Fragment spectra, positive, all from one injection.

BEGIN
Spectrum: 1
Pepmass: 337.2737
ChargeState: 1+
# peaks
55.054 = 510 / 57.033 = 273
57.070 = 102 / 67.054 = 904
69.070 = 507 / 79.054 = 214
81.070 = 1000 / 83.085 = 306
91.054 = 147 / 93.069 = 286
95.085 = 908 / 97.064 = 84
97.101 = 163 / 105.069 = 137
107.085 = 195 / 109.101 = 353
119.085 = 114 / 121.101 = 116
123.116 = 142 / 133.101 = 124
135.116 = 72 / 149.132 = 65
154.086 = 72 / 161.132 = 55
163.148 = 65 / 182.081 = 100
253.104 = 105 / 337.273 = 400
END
The ion is C21H37O3+. (p = 1.00). RT = 0.9 min CE 35.
Peaks:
55.054 = C4H7+
57.033 = C3H5O+
57.070 = C4H9+
67.054 = C5H7+
69.070 = C5H9+
79.054 = C6H7+
81.070 = C6H9+
83.085 = C6H11+
91.054 = C7H7+
93.069 = C7H9+
95.085 = C7H11+
97.064 = C6H9O+
97.101 = C7H13+
105.069 = C8H9+
107.085 = C8H11+
109.101 = C8H13+
119.085 = C9H11+
121.101 = C9H13+
123.116 = C9H15+
133.101 = C10H13+
135.116 = C10H15+
149.132 = C11H17+ loss of C10H20O3
161.132 = C12H17+ loss of C9H20O3
163.148 = C12H19+ loss of C9H18O3
337.273 = C21H37O3+ precursor

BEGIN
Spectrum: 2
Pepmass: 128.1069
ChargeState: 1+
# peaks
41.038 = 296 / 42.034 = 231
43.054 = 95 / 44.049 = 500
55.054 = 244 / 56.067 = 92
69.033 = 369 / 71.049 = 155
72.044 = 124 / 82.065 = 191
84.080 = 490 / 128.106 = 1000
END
The ion is C7H14NO+. (p = 0.99). RT = 0.4 min CE 35.
Peaks:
41.038 = C3H5+ loss of C4H9NO
42.034 = C2H4N+ loss of C5H10O
43.054 = C3H7+ loss of C4H7NO
44.049 = C2H6N+ loss of C5H8O
55.054 = C4H7+ loss of C3H7NO
69.033 = C4H5O+ loss of C3H9N
71.049 = C4H7O+ loss of C3H7N
72.044 = C3H6NO+ loss of C4H8
82.065 = C5H8N+ loss of C2H6O
84.080 = C5H10N+ loss of C2H4O
128.106 = C7H14NO+ precursor

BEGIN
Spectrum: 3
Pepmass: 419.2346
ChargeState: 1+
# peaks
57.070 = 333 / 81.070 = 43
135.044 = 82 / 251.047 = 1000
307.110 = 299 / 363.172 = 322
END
The ion is C24H36O4P+. Class: Organic phosphoric acids and derivatives. Possibly formed in the source. (p = 0.99). RT = 0.9 min CE 35.
Peaks:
57.070 = C4H9+
81.070 = C6H9+
251.047 = C12H12O4P+ loss of C12H24

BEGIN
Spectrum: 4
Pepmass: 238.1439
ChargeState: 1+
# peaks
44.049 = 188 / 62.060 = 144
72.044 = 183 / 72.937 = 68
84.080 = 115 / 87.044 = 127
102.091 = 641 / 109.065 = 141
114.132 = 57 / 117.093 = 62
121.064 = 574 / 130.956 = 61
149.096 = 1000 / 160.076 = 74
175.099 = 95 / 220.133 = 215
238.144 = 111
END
Unknown. RT = 0.6 min CE 35.

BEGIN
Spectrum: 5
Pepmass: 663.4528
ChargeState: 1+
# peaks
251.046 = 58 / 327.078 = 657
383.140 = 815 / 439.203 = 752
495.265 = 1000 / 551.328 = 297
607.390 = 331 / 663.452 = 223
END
The ion is C42H64O4P+. Class: Organic phosphoric acids and derivatives. (p = 1.00). RT = 0.9 min CE 35.
Peaks:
251.046 = C12H12O4P+
327.078 = C18H16O4P+
383.140 = C22H24O4P+
439.203 = C26H32O4P+
495.265 = C30H40O4P+ loss of C12H24
551.328 = C34H48O4P+ loss of C8H16
607.390 = C38H56O4P+ loss of C4H8
663.452 = C42H64O4P+ precursor

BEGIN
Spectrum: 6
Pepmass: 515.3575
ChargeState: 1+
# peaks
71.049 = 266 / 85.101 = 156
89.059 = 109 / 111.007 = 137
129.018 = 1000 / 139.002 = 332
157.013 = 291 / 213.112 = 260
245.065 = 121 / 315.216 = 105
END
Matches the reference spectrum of Butyryl trihexyl citrate. Formula C28H50O8, ion [M+H]+, structure CCCCCCOC(=O)CC(CC(=O)OCCCCCC)(OC(=O)CCC)C(=O)OCCCCCC. RT = 0.9 min CE 35.
Peaks:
71.049 = C4H7O+ (*C(=O)CCC)
85.101 = C6H13+ (*CCCCCC)
111.007 = C5H3O3+
129.018 = C5H5O4+
157.013 = C6H5O5+
213.112 = C11H17O4+
245.065 = C10H13O7+
315.216 = C17H31O5+

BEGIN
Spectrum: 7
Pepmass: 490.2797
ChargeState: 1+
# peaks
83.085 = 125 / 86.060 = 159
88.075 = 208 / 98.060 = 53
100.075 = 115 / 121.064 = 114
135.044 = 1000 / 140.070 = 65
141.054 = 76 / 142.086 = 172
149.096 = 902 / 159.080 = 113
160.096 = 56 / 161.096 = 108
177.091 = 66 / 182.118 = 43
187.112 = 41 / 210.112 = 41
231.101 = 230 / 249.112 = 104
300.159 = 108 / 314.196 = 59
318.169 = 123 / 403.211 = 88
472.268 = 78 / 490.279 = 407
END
The ion is C27H40NO7+. (p = 0.95). RT = 0.6 min CE 35.
Peaks:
83.085 = C6H11+
86.060 = C4H8NO+
88.075 = C4H10NO+
98.060 = C5H8NO+
100.075 = C5H10NO+
121.064 = C8H9O+
135.044 = C8H7O2+
140.070 = C7H10NO2+
141.054 = C7H9O3+
142.086 = C7H12NO2+
149.096 = C10H13O+
159.080 = C11H11O+
160.096 = C7H14NO3+
161.096 = C11H13O+
177.091 = C11H13O2+
182.118 = C10H16NO2+
187.112 = C13H15O+
210.112 = C11H16NO3+
231.101 = C14H15O3+
249.112 = C14H17O4+
300.159 = C18H22NO3+ loss of C9H18O4
314.196 = C16H28NO5+ loss of C11H12O2
318.169 = C18H24NO4+ loss of C9H16O3
403.211 = C23H31O6+ loss of C4H9NO
472.268 = C27H38NO6+ loss of H2O
490.279 = C27H40NO7+ precursor

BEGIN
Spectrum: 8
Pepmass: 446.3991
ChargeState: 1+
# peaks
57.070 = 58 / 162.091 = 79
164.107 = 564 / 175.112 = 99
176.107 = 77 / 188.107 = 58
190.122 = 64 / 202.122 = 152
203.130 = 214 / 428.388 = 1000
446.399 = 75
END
The ion is C29H52NO2+. Class: Prenol lipids. (p = 0.91). RT = 0.9 min CE 35.
Peaks:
57.070 = C4H9+
162.091 = C10H12NO+
164.107 = C10H14NO+
175.112 = C12H15O+
176.107 = C11H14NO+
188.107 = C12H14NO+
190.122 = C12H16NO+
202.122 = C13H16NO+
203.130 = C13H17NO+•
428.388 = C29H50NO+ loss of H2O
446.399 = C29H52NO2+ precursor
Possible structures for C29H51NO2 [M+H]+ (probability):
Cc1c(C)c2c(c(C)c1NO)CCC(C)(CCCC(C)CCCC(C)CCCC(C)C)O2 18%
other 82%

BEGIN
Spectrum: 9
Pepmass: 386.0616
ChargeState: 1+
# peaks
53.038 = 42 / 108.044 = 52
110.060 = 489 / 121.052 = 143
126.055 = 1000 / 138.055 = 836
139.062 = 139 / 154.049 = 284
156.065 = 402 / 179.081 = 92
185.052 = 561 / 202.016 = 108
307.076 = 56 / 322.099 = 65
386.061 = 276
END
C15H14F2N3O5S+; most likely C15H13F2N3O5S as [M+H]+. No structure assigned. Class: Benzimidazoles. (p = 0.95). RT = 0.8 min CE 35.
Peaks:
53.038 = C4H5+
108.044 = C6H6NO+
110.060 = C6H8NO+
121.052 = C7H7NO+•
126.055 = C6H8NO2+
138.055 = C7H8NO2+
139.062 = C7H9NO2+•
185.052 = C8H7F2N2O+
322.099 = C15H14F2N3O3+ loss of O2S
386.061 = C15H14F2N3O5S+ precursor
Possible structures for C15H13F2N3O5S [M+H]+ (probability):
COc1c(CS(=O)(=O)c2nc3ccc(OC(F)F)cc3[nH]2)[nH]ccc1=O (in silico) 18%
other 82%

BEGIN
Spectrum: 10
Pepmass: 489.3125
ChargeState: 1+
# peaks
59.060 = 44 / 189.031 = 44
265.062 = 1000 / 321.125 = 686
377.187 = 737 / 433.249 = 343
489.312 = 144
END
C29H46O4P+; most likely C29H45O4P as [M+H]+. No structure assigned. Class: Organic phosphoric acids and derivatives. (p = 0.94). RT = 0.9 min CE 35.
Peaks:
189.031 = C7H10O4P+
265.062 = C13H14O4P+
321.125 = C17H22O4P+ loss of C12H24
377.187 = C21H30O4P+ loss of C8H16
433.249 = C25H38O4P+ loss of C4H8
489.312 = C29H46O4P+ precursor
Possible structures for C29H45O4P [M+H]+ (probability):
bis(2,4-ditert-butylphenyl) methyl phosphate, COP(=O)(Oc1ccc(C(C)(C)C)cc1C(C)(C)C)Oc1ccc(C(C)(C)C)cc1C(C)(C)C 30%
Cc1cc(C(C)(C)C)c(OP(=O)(O)Oc2ccc(C(C)(C)C)cc2C(C)(C)C)c(C(C)(C)C)c1 (in silico) 8%
other 62%

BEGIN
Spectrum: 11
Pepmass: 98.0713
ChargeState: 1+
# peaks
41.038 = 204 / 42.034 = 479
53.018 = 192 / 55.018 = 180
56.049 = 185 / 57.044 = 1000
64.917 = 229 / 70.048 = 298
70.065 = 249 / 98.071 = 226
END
The ion is C4H8N3+. (p = 1.00). RT = 0.3 min CE 35.
Peaks:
41.038 = C3H5+ loss of CH3N3
42.034 = C2H4N+ loss of C2H4N2
56.049 = C3H6N+ loss of CH2N2
57.044 = C2H5N2+ loss of C2H3N
98.071 = C4H8N3+ precursor

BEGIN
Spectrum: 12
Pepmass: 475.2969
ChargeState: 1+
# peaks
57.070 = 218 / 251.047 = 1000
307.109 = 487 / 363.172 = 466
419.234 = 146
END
The ion is C28H44O4P+. Class: Organic phosphoric acids and derivatives. (p = 1.00). RT = 0.8 min CE 35.
Peaks:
57.070 = C4H9+
251.047 = C12H12O4P+
307.109 = C16H20O4P+ loss of C12H24
363.172 = C20H28O4P+ loss of C8H16
419.234 = C24H36O4P+ loss of C4H8

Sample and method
Organism: Homo sapiens
Acquired on: Thermo Orbitrap Fusion Lumos Tribrid
Study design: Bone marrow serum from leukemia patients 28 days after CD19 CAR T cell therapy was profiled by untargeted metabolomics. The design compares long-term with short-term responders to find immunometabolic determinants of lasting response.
Time: day 28 after CAR T infusion
Material: bone marrow serum
Treatment: CD19 CAR T cell therapy
Clinical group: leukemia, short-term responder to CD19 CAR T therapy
Method: HILIC positive
Data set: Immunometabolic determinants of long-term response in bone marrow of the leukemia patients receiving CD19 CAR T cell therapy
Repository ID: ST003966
